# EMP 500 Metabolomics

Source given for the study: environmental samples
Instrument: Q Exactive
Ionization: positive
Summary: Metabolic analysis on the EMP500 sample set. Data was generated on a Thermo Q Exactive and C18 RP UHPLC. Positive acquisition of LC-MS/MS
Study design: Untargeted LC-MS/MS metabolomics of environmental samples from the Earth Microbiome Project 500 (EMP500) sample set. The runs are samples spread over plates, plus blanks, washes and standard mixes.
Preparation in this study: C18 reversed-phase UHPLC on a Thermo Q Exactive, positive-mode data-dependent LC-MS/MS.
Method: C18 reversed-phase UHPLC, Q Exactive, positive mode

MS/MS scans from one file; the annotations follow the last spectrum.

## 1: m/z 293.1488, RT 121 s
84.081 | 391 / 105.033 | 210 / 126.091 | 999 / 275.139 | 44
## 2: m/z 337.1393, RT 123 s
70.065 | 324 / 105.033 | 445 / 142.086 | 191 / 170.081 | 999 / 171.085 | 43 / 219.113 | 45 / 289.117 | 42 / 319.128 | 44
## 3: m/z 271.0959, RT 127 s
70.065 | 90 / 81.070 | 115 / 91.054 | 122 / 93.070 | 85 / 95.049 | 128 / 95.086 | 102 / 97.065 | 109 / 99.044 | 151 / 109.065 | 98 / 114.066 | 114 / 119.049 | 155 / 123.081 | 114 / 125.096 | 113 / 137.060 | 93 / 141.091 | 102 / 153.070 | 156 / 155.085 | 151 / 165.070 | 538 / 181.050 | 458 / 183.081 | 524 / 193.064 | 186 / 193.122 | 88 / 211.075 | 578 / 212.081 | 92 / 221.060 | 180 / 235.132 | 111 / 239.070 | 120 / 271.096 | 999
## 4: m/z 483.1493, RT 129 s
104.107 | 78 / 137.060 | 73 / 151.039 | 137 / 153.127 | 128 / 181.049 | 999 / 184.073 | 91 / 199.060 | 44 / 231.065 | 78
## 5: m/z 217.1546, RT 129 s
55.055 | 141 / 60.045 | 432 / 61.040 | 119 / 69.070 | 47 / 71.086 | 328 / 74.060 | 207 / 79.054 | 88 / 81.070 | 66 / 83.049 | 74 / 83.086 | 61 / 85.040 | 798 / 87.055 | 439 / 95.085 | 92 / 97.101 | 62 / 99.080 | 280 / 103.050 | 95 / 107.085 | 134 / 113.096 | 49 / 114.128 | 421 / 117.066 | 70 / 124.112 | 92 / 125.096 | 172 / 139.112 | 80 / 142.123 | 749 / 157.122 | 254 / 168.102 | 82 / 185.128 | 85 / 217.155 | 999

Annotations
1 (293.1488): C15H21N2O4+; most likely C15H20N2O4 as [M+H]+. No structure assigned. Class: Benzene and substituted derivatives.
Structure candidates for C15H20N2O4 [M+H]+, most likely first: 2-acetamido-6-benzamidohexanoic acid, CC(=O)NC(CCCCNC(=O)c1ccccc1)C(=O)O: 0.25; 6-acetamido-2-benzamidohexanoic acid, CC(=O)NCCCCC(NC(=O)c1ccccc1)C(=O)O (in silico): 0.12; none of these: 0.63
Peak formulas, by exact mass: 84.081: C5H10N+; 105.033: C7H5O+; 126.091: C7H12NO+; 275.139: C15H19N2O3+ (loss of H2O)
2 (337.1393): C16H21N2O6+; most likely C16H20N2O6 as [M+H]+. No structure assigned.
Structure candidates for C16H20N2O6 [M+H]+, most likely first: O=C(O)CCC(=O)NCCCC(NC(=O)c1ccccc1)C(=O)O (in silico): 0.07; O=C(O)CCC(=O)NC(CCCNC(=O)c1ccccc1)C(=O)O (in silico): 0.06; none of these: 0.87
Peak formulas, by exact mass: 70.065: C4H8N+; 105.033: C7H5O+; 142.086: C7H12NO2+; 170.081: C8H12NO3+; 219.113: C12H15N2O2+; 289.117: C15H17N2O4+ (loss of CH4O2); 319.128: C16H19N2O5+ (loss of H2O)
3 (271.0959): Formula only (level 4): C16H14O4, [M+H]+.
Peak formulas, by exact mass: 81.070: C6H9+; 91.054: C7H7+; 93.070: C7H9+; 95.049: C6H7O+; 97.065: C6H9O+; 99.044: C5H7O2+; 109.065: C7H9O+; 119.049: C8H7O+; 123.081: C8H11O+; 137.060: C8H9O2+; 153.070: C12H9+; 155.085: C12H11+; 165.070: C13H9+; 181.050: C9H9O4+ (loss of C7H6); 183.081: C13H11O+ (loss of C3H4O3); 193.064: C14H9O+ (loss of C2H6O3); 211.075: C14H11O2+ (loss of C2H4O2); 221.060: C15H9O2+ (loss of CH6O2); 239.070: C15H11O3+ (loss of CH4O); 271.096: C16H15O4+ precursor
4 (483.1493): C22H27O12+; most likely C22H26O12 as [M+H]+. No structure assigned.
Structure candidates for C22H26O12 [M+H]+, most likely first: 4-Hydroxy-2-methoxyphenol 1-O-(6-O-syringoyl)glucoside, COc1cc(O)ccc1OC1OC(COC(=O)c2cc(OC)c(O)c(OC)c2)C(O)C(O)C1O: 0.19; COc1cc(OC2OC(COC(=O)c3cc(OC)c(O)c(OC)c3)C(O)C(O)C2O)ccc1O: 0.09; none of these: 0.72
Peak formulas, by exact mass: 137.060: C8H9O2+; 151.039: C8H7O3+; 153.127: C10H17O+; 181.049: C9H9O4+; 199.060: C9H11O5+; 231.065: C13H11O4+
5 (217.1546): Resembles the [M+NH4]+ spectrum of prima-1 (O=C1C2CCN(CC2)C1(CO)CO, m/z 203.1390); the precursor differs by +CH2. So [M+NH4]+ of C10H17NO3. Likely change: one more CH2 (methylated form or homolog). The scaffold is a hypothesis.
Peak formulas, by exact mass: 55.055: C4H7+; 60.045: C2H6NO+; 69.070: C5H9+; 71.086: C5H11+; 74.060: C3H8NO+; 79.054: C6H7+; 81.070: C6H9+; 83.049: C5H7O+; 83.086: C6H11+; 85.040: C3H5N2O+; 87.055: C3H7N2O+; 95.085: C7H11+; 97.101: C7H13+; 99.080: C6H11O+; 103.050: C3H7N2O2+; 107.085: C8H11+; 113.096: C7H13O+; 114.128: C7H16N+; 124.112: C8H14N+ (loss of C2H7NO3); 125.096: C8H13O+ (loss of C2H8N2O2); 139.112: C9H15O+ (loss of CH6N2O2); 142.123: C8H16NO+ (loss of C2H5NO2); 157.122: C9H17O2+ (loss of CH4N2O); 168.102: C9H14NO2+ (loss of CH7NO); 185.128: C9H17N2O2+ (loss of CH4O); 217.155: C10H21N2O3+ precursor
